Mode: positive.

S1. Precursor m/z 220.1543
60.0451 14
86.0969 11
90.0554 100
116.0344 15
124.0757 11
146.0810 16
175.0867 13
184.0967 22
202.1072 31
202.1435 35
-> C10H22NO4+; most likely C10H21NO4 as [M+H]+. No structure assigned. Eluted at 32 s.
Peaks:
- m/z 60.0451 C2H6NO+
- m/z 86.0969 C5H12N+
- m/z 90.0554 C3H8NO2+
- m/z 116.0344 C4H6NO3+
- m/z 124.0757 C7H10NO+ (C3H12O3 lost)
- m/z 146.0810 C6H12NO3+ (C4H10O lost)
- m/z 202.1435 C10H20NO3+ (H2O lost)

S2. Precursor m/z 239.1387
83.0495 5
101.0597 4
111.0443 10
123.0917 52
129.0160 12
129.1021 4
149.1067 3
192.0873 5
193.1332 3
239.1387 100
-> Ion formula C12H19N2O3+; adduct and structure open. Eluted at 32 s.
Peaks:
- m/z 83.0495 C5H7O+
- m/z 101.0597 C5H9O2+
- m/z 111.0443 C6H7O2+
- m/z 123.0917 C7H11N2+
- m/z 129.1021 C6H13N2O+
- m/z 149.1067 C9H13N2+ (C3H6O3 lost)
- m/z 193.1332 C11H17N2O+ (CH2O2 lost)
- m/z 239.1387 C12H19N2O3+ precursor
Possible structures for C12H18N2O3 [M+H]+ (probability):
- 3-[[5-(hydroxymethyl)furan-2-yl]methylamino]azepan-2-one, O=C1NCCCCC1NCc1ccc(CO)o1 0.24
- not listed 0.76

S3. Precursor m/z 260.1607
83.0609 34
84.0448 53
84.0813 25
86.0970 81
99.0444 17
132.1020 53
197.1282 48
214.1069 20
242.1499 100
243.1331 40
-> C11H22N3O4+; most likely C11H21N3O4 as [M+H]+. No structure assigned. Class: Carboxylic acids and derivatives. Eluted at 34 s.
Peaks:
- m/z 83.0609 C4H7N2+
- m/z 84.0448 C4H6NO+
- m/z 84.0813 C5H10N+
- m/z 86.0970 C5H12N+
- m/z 99.0444 C5H7O2+
- m/z 132.1020 C6H14NO2+
- m/z 197.1282 C10H17N2O2+ (CH5NO2 lost)
- m/z 214.1069 C10H16NO4+ (CH6N2 lost)
- m/z 242.1499 C11H20N3O3+ (H2O lost)
- m/z 243.1331 C11H19N2O4+ (NH3 lost)

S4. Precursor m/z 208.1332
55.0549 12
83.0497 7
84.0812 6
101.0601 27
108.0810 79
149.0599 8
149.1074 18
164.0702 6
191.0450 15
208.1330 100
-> Ion formula C12H18NO2+; adduct and structure open. Eluted at 34 s.
Peaks:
- m/z 55.0549 C4H7+
- m/z 83.0497 C5H7O+
- m/z 84.0812 C5H10N+
- m/z 101.0601 C5H9O2+
- m/z 108.0810 C7H10N+
- m/z 149.0599 C9H9O2+ (C3H9N lost)
- m/z 164.0702 C9H10NO2+ (C3H8 lost)
- m/z 208.1330 C12H18NO2+ precursor

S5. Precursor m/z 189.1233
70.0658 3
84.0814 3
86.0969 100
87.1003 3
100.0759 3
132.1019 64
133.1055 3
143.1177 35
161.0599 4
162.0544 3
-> C8H17N2O3+; most likely C8H16N2O3 as [M+H]+. No structure assigned. Class: Carboxylic acids and derivatives. Eluted at 35 s.
Peaks:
- m/z 86.0969 C5H12N+
- m/z 132.1019 C6H14NO2+ (C2H3NO lost)
- m/z 143.1177 C7H15N2O+ (CH2O2 lost)
Possible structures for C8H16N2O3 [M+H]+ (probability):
- Gly-Ile, CCC(C)C(NC(=O)CN)C(=O)O 0.15
- Gly-Leu, CC(C)CC(NC(=O)CN)C(=O)O 0.12
- not listed 0.73

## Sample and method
Organism or sample type: Rattus norvegicus
Acquired on: Q Exactive
Preparation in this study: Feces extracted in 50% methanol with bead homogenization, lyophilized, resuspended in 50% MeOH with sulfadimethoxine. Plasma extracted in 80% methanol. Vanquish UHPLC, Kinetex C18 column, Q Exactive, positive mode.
This injection: latitude and longitude as deposited: 42.06 N, 87.67 W; method: C18 reverse phase, positive mode, Q Exactive; treatment: prebiotic diet (GOS and polydextrose); extract: methanol-water methanol-water (1:1); time: time point 2; material: feces; strain: Sprague Dawley
Dataset: ONR Primary - Stool and Plasma
Keywords: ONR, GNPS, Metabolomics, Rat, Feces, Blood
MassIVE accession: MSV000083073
